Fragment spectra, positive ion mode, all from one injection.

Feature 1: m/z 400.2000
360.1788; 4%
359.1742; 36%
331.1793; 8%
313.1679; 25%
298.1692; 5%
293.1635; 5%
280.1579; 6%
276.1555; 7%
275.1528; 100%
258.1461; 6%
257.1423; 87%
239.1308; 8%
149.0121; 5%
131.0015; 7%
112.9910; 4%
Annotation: Unknown. Retention time: 7.0 min.

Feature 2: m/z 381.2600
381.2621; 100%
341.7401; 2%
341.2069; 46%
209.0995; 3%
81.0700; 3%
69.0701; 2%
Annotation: No annotation. Retention time: 7.1 min.

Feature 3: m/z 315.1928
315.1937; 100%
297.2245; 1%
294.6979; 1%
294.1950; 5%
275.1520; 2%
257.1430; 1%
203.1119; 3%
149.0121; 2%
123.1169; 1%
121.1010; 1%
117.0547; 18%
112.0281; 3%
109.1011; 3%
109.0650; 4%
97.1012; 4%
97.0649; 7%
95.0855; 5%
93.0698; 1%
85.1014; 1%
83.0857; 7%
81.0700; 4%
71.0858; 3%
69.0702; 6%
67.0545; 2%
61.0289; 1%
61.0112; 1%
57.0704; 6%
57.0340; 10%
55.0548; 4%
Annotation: Composition C18H28NaO3+; not identified further. This ion alone may not settle the call. Estimated probability 0.94. Retention time: 7.1 min.
Annotated peaks: m/z 315.1937 C18H28NaO3+ precursor; m/z 123.1169 C9H15+; m/z 121.1010 C9H13+; m/z 117.0547 C5H9O3+; m/z 109.1011 C8H13+; m/z 109.0650 C7H9O+; m/z 97.1012 C7H13+; m/z 97.0649 C6H9O+; m/z 95.0855 C7H11+; m/z 93.0698 C7H9+; m/z 85.1014 C6H13+; m/z 83.0857 C6H11+; m/z 81.0700 C6H9+; m/z 71.0858 C5H11+; m/z 69.0702 C5H9+; m/z 67.0545 C5H7+; m/z 61.0289 C2H5O2+; m/z 57.0704 C4H9+; m/z 57.0340 C3H5O+; m/z 55.0548 C4H7+

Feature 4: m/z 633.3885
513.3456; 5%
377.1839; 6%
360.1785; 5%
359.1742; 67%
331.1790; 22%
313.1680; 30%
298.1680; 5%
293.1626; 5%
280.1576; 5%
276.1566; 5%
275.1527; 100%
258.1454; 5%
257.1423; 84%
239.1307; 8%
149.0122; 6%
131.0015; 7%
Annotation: Unknown. Retention time: 7.1 min.

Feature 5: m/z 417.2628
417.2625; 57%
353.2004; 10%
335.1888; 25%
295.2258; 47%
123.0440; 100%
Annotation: Unknown. Retention time: 7.1 min.

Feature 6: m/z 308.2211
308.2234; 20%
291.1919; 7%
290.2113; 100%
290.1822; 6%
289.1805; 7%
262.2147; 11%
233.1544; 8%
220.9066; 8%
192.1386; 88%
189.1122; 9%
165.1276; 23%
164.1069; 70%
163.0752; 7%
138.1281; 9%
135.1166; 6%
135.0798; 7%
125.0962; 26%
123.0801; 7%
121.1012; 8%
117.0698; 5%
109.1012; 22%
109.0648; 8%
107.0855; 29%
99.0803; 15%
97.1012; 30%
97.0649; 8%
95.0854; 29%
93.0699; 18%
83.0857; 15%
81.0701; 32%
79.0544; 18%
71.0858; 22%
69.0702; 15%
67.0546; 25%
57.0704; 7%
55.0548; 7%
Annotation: Composition C18H30NO3+; not identified further. Estimated probability 0.99. Retention time: 7.0 min.
Annotated peaks: m/z 308.2234 C18H30NO3+ precursor; m/z 290.2113 C18H28NO2+; m/z 233.1544 C15H21O2+; m/z 192.1386 C12H18NO+; m/z 165.1276 C11H17O+; m/z 164.1069 C10H14NO+; m/z 163.0752 C10H11O2+; m/z 138.1281 C9H16N+; m/z 135.1166 C10H15+; m/z 135.0798 C9H11O+; m/z 125.0962 C8H13O+; m/z 123.0801 C8H11O+; m/z 121.1012 C9H13+; m/z 117.0698 C9H9+; m/z 109.1012 C8H13+; m/z 109.0648 C7H9O+; m/z 107.0855 C8H11+; m/z 99.0803 C6H11O+; m/z 97.1012 C7H13+; m/z 97.0649 C6H9O+; m/z 95.0854 C7H11+; m/z 93.0699 C7H9+; m/z 83.0857 C6H11+; m/z 81.0701 C6H9+; m/z 79.0544 C6H7+; m/z 71.0858 C5H11+; m/z 69.0702 C5H9+; m/z 67.0546 C5H7+; m/z 57.0704 C4H9+; m/z 55.0548 C4H7+

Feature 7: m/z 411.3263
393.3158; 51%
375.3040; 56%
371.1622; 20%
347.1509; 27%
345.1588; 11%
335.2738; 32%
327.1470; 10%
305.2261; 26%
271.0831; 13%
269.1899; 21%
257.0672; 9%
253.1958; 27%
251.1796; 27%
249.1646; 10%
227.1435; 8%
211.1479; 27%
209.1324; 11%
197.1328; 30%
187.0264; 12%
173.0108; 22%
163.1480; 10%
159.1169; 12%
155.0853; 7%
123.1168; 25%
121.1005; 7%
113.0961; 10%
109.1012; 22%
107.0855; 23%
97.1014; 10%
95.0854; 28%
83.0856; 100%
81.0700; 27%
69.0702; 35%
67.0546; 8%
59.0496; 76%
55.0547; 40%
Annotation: Ion C28H43O2+, likely [M+H]+ of C28H42O2; structure open. Estimated probability 0.74. Retention time: 7.2 min.
Candidates, with the chance of each: 13% CC(C=CC(C)C(C)(C)O)C1CCC2C3=CC=C4CC(O)CCC4(C)C3=CCC21C as [M+H]+ (in silico); 4% 1,25-Dihydroxylumisterol(3), CC(C=CC(C)C(C)(C)O)C1CCC2C3=CC=C4CC(O)CC(O)C4(C)C3CCC21C as [M+H-H2O]+; 83% not listed
Annotated peaks: m/z 393.3158 C28H41O+; m/z 375.3040 C28H39+; m/z 335.2738 C25H35+; m/z 269.1899 C19H25O+; m/z 253.1958 C19H25+; m/z 251.1796 C19H23+; m/z 227.1435 C16H19O+; m/z 211.1479 C16H19+; m/z 209.1324 C16H17+; m/z 197.1328 C15H17+; m/z 163.1480 C12H19+; m/z 159.1169 C12H15+; m/z 155.0853 C12H11+; m/z 123.1168 C9H15+; m/z 121.1005 C9H13+; m/z 113.0961 C7H13O+; m/z 109.1012 C8H13+; m/z 107.0855 C8H11+; m/z 97.1014 C7H13+; m/z 95.0854 C7H11+; m/z 83.0856 C6H11+; m/z 81.0700 C6H9+; m/z 69.0702 C5H9+; m/z 67.0546 C5H7+; m/z 59.0496 C3H7O+; m/z 55.0547 C4H7+

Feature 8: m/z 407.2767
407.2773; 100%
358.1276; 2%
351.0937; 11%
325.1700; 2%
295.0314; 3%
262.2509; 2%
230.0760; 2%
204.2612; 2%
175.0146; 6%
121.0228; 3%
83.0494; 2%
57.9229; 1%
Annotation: No annotation. Retention time: 7.2 min.

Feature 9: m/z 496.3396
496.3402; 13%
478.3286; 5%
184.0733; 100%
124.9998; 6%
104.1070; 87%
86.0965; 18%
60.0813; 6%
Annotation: Fragments are those of a lysophosphatidylcholine. Mass fits LPC 16:0, C24H50NO7P, as [M+H]+. Retention time: 7.0 min.
Annotated peaks: m/z 496.3402 C24H51NO7P+ precursor; m/z 478.3286 C24H49NO6P+; m/z 184.0733 C5H15NO4P+; m/z 124.9998 C2H6O4P+; m/z 104.1070 C5H14NO+; m/z 86.0965 C5H12N+; m/z 60.0813 C3H10N+

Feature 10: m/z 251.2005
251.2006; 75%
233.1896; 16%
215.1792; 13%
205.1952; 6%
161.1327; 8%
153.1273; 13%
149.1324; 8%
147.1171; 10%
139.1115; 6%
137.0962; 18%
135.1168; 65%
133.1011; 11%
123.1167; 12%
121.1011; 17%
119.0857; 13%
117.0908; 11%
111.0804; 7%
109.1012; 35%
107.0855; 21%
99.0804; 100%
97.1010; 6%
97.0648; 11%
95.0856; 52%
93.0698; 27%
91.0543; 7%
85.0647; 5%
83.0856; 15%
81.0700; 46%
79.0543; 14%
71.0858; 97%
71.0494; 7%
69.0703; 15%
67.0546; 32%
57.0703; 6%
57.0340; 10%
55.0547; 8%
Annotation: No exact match. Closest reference: FA 18:2;O ([M+H-H2O]+ 279.2319), shifted by -28.0313 (-C2H4). Ion formula C16H27O2+. The scaffold is a hypothesis. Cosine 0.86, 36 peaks. Retention time: 7.0 min.
Annotated peaks: m/z 251.2006 C16H27O2+ precursor; m/z 233.1896 C16H25O+; m/z 215.1792 C16H23+; m/z 161.1327 C12H17+; m/z 153.1273 C10H17O+; m/z 149.1324 C11H17+; m/z 147.1171 C11H15+; m/z 137.0962 C9H13O+; m/z 135.1168 C10H15+; m/z 133.1011 C10H13+; m/z 123.1167 C9H15+; m/z 121.1011 C9H13+; m/z 119.0857 C9H11+; m/z 111.0804 C7H11O+; m/z 109.1012 C8H13+; m/z 107.0855 C8H11+; m/z 99.0804 C6H11O+; m/z 97.1010 C7H13+; m/z 97.0648 C6H9O+; m/z 95.0856 C7H11+; m/z 93.0698 C7H9+; m/z 91.0543 C7H7+; m/z 85.0647 C5H9O+; m/z 83.0856 C6H11+; m/z 81.0700 C6H9+; m/z 79.0543 C6H7+; m/z 71.0858 C5H11+; m/z 71.0494 C4H7O+; m/z 69.0703 C5H9+; m/z 67.0546 C5H7+; m/z 57.0703 C4H9+; m/z 57.0340 C3H5O+; m/z 55.0547 C4H7+

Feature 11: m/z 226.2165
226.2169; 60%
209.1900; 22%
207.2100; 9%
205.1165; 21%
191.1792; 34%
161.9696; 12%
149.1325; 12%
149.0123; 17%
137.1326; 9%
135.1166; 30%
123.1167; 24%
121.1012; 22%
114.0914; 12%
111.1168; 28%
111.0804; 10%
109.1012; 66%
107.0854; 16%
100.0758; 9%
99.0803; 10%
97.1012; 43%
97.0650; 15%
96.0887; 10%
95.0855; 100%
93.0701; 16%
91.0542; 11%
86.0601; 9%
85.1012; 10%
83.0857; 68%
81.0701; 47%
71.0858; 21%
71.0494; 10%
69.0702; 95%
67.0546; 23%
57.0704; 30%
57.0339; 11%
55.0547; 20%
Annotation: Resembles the [M+H]+ spectrum of FA 14:1 (m/z 227.2006); the precursor differs by +HN -O. Likely C14H27NO, observed as [M+H]+. Likely change: O replaced by NH (such as acid to amide). The formula is firmer than the structure. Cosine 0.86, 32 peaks. Retention time: 7.2 min.
Annotated peaks: m/z 226.2169 C14H28NO+ precursor; m/z 209.1900 C14H25O+; m/z 191.1792 C14H23+; m/z 149.1325 C11H17+; m/z 137.1326 C10H17+; m/z 123.1167 C9H15+; m/z 121.1012 C9H13+; m/z 114.0914 C6H12NO+; m/z 111.1168 C8H15+; m/z 111.0804 C7H11O+; m/z 109.1012 C8H13+; m/z 107.0854 C8H11+; m/z 100.0758 C5H10NO+; m/z 99.0803 C6H11O+; m/z 97.1012 C7H13+; m/z 97.0650 C6H9O+; m/z 95.0855 C7H11+; m/z 93.0701 C7H9+; m/z 85.1012 C6H13+; m/z 83.0857 C6H11+; m/z 81.0701 C6H9+; m/z 71.0858 C5H11+; m/z 71.0494 C4H7O+; m/z 69.0702 C5H9+; m/z 67.0546 C5H7+; m/z 57.0704 C4H9+; m/z 57.0339 C3H5O+; m/z 55.0547 C4H7+

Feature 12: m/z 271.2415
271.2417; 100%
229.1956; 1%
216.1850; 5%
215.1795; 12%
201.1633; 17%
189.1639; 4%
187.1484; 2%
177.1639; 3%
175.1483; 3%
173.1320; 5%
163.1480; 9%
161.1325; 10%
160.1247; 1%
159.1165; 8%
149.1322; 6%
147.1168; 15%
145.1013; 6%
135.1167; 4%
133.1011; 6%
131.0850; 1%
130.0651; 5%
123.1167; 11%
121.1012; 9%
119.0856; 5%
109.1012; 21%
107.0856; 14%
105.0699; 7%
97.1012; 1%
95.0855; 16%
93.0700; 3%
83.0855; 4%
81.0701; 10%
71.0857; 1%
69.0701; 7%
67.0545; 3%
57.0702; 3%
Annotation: Composition C20H31+; not identified further. Estimated probability 1.00. Retention time: 7.2 min.
Annotated peaks: m/z 271.2417 C20H31+ precursor; m/z 229.1956 C17H25+; m/z 215.1795 C16H23+; m/z 201.1633 C15H21+; m/z 189.1639 C14H21+; m/z 187.1484 C14H19+; m/z 177.1639 C13H21+; m/z 175.1483 C13H19+; m/z 173.1320 C13H17+; m/z 163.1480 C12H19+; m/z 161.1325 C12H17+; m/z 159.1165 C12H15+; m/z 149.1322 C11H17+; m/z 147.1168 C11H15+; m/z 145.1013 C11H13+; m/z 135.1167 C10H15+; m/z 133.1011 C10H13+; m/z 131.0850 C10H11+; m/z 123.1167 C9H15+; m/z 121.1012 C9H13+; m/z 119.0856 C9H11+; m/z 109.1012 C8H13+; m/z 107.0856 C8H11+; m/z 105.0699 C8H9+; m/z 97.1012 C7H13+; m/z 95.0855 C7H11+; m/z 93.0700 C7H9+; m/z 83.0855 C6H11+; m/z 81.0701 C6H9+; m/z 71.0857 C5H11+; m/z 69.0701 C5H9+; m/z 67.0545 C5H7+; m/z 57.0702 C4H9+

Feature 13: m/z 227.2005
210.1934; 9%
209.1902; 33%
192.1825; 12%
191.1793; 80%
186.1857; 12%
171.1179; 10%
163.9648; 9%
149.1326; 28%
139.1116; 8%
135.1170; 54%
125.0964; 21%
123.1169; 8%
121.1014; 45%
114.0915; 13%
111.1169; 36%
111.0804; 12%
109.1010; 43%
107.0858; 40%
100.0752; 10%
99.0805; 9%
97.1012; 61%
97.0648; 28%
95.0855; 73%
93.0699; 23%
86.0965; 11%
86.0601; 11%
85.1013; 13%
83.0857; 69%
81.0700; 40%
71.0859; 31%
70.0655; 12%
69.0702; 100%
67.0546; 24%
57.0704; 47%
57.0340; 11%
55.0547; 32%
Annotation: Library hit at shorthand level: FA 14:1 | C14H26O2 | [M+H]+. The chain is known only by its carbons and double bonds. (fatty acid). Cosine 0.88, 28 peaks. Retention time: 7.2 min.
Annotated peaks: m/z 209.1902 C14H25O+; m/z 191.1793 C14H23+; m/z 149.1326 C11H17+; m/z 139.1116 C9H15O+; m/z 125.0964 C8H13O+; m/z 123.1169 C9H15+; m/z 121.1014 C9H13+; m/z 111.1169 C8H15+; m/z 111.0804 C7H11O+; m/z 109.1010 C8H13+; m/z 107.0858 C8H11+; m/z 99.0805 C6H11O+; m/z 97.1012 C7H13+; m/z 97.0648 C6H9O+; m/z 95.0855 C7H11+; m/z 93.0699 C7H9+; m/z 85.1013 C6H13+; m/z 83.0857 C6H11+; m/z 81.0700 C6H9+; m/z 71.0859 C5H11+; m/z 69.0702 C5H9+; m/z 67.0546 C5H7+; m/z 57.0704 C4H9+; m/z 55.0547 C4H7+

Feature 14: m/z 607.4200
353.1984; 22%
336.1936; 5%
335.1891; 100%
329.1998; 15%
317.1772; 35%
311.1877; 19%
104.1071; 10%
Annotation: No confident match or formula. Retention time: 7.2 min.

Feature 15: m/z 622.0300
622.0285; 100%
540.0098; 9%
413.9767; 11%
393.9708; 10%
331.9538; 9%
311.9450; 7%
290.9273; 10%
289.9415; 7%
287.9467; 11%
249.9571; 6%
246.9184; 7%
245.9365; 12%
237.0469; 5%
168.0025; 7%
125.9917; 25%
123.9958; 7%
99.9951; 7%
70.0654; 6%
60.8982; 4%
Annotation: Unassigned. Retention time: 7.0 min.

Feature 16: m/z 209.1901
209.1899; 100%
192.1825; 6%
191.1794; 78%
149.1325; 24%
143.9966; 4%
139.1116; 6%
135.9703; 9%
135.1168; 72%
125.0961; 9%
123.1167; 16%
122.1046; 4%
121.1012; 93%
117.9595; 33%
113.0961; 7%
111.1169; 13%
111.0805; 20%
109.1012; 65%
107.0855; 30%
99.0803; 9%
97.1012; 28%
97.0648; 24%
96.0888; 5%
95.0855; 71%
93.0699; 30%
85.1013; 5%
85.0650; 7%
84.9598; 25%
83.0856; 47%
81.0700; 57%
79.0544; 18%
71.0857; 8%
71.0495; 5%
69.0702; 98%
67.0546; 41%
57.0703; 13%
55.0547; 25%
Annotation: Composition C14H25O+; not identified further. Class: Fatty Acyls. Estimated probability 1.00. May be an in-source fragment of scan 11. Retention time: 7.2 min.
Annotated peaks: m/z 209.1899 C14H25O+ precursor; m/z 191.1794 C14H23+; m/z 149.1325 C11H17+; m/z 139.1116 C9H15O+; m/z 135.1168 C10H15+; m/z 125.0961 C8H13O+; m/z 123.1167 C9H15+; m/z 121.1012 C9H13+; m/z 113.0961 C7H13O+; m/z 111.1169 C8H15+; m/z 111.0805 C7H11O+; m/z 109.1012 C8H13+; m/z 107.0855 C8H11+; m/z 99.0803 C6H11O+; m/z 97.1012 C7H13+; m/z 97.0648 C6H9O+; m/z 95.0855 C7H11+; m/z 93.0699 C7H9+; m/z 85.1013 C6H13+; m/z 85.0650 C5H9O+; m/z 83.0856 C6H11+; m/z 81.0700 C6H9+; m/z 79.0544 C6H7+; m/z 71.0857 C5H11+; m/z 71.0495 C4H7O+; m/z 69.0702 C5H9+; m/z 67.0546 C5H7+; m/z 57.0703 C4H9+; m/z 55.0547 C4H7+

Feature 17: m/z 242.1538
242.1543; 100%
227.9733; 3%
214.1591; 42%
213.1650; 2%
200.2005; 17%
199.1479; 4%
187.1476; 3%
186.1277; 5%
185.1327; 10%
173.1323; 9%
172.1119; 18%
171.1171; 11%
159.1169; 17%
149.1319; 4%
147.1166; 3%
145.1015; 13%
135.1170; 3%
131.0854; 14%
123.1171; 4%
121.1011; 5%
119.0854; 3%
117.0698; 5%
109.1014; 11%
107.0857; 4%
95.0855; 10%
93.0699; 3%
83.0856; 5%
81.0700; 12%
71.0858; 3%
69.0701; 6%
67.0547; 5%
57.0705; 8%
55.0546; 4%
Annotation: Composition C16H20NO+; not identified further. Estimated probability 0.95. Retention time: 7.3 min.
Annotated peaks: m/z 242.1543 C16H20NO+ precursor; m/z 214.1591 C15H20N+; m/z 199.1479 C15H19+; m/z 187.1476 C14H19+; m/z 186.1277 C13H16N+; m/z 185.1327 C14H17+; m/z 173.1323 C13H17+; m/z 172.1119 C12H14N+; m/z 171.1171 C13H15+; m/z 159.1169 C12H15+; m/z 149.1319 C11H17+; m/z 147.1166 C11H15+; m/z 145.1015 C11H13+; m/z 135.1170 C10H15+; m/z 131.0854 C10H11+; m/z 123.1171 C9H15+; m/z 121.1011 C9H13+; m/z 119.0854 C9H11+; m/z 117.0698 C9H9+; m/z 109.1014 C8H13+; m/z 107.0857 C8H11+; m/z 95.0855 C7H11+; m/z 93.0699 C7H9+; m/z 83.0856 C6H11+; m/z 81.0700 C6H9+; m/z 71.0858 C5H11+; m/z 69.0701 C5H9+; m/z 67.0547 C5H7+; m/z 57.0705 C4H9+; m/z 55.0546 C4H7+

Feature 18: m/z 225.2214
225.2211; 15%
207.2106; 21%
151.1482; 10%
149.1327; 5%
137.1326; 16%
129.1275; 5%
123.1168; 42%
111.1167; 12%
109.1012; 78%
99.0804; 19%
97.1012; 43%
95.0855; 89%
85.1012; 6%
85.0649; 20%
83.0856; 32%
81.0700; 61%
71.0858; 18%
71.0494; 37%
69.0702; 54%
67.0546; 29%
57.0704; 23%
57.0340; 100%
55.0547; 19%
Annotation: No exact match. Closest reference: FA 16:1 ([M+H-H2O]+ 237.2213), shifted by -12.0000 (-C). That gives C15H29O+. Treat the relationship as a lead only. Retention time: 7.2 min.
Annotated peaks: m/z 225.2211 C15H29O+ precursor; m/z 207.2106 C15H27+; m/z 151.1482 C11H19+; m/z 137.1326 C10H17+; m/z 123.1168 C9H15+; m/z 111.1167 C8H15+; m/z 109.1012 C8H13+; m/z 99.0804 C6H11O+; m/z 97.1012 C7H13+; m/z 95.0855 C7H11+; m/z 85.1012 C6H13+; m/z 85.0649 C5H9O+; m/z 83.0856 C6H11+; m/z 81.0700 C6H9+; m/z 71.0858 C5H11+; m/z 71.0494 C4H7O+; m/z 69.0702 C5H9+; m/z 67.0546 C5H7+; m/z 57.0704 C4H9+; m/z 57.0340 C3H5O+; m/z 55.0547 C4H7+

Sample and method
Sample origin: Escherichia coli
Mass spectrometer: Q Exactive
Preparation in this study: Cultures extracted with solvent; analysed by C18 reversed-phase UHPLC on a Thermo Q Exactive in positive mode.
Method: C18 RP-UHPLC positive, Q Exactive
Data set: cheese cultures - Jan 2018
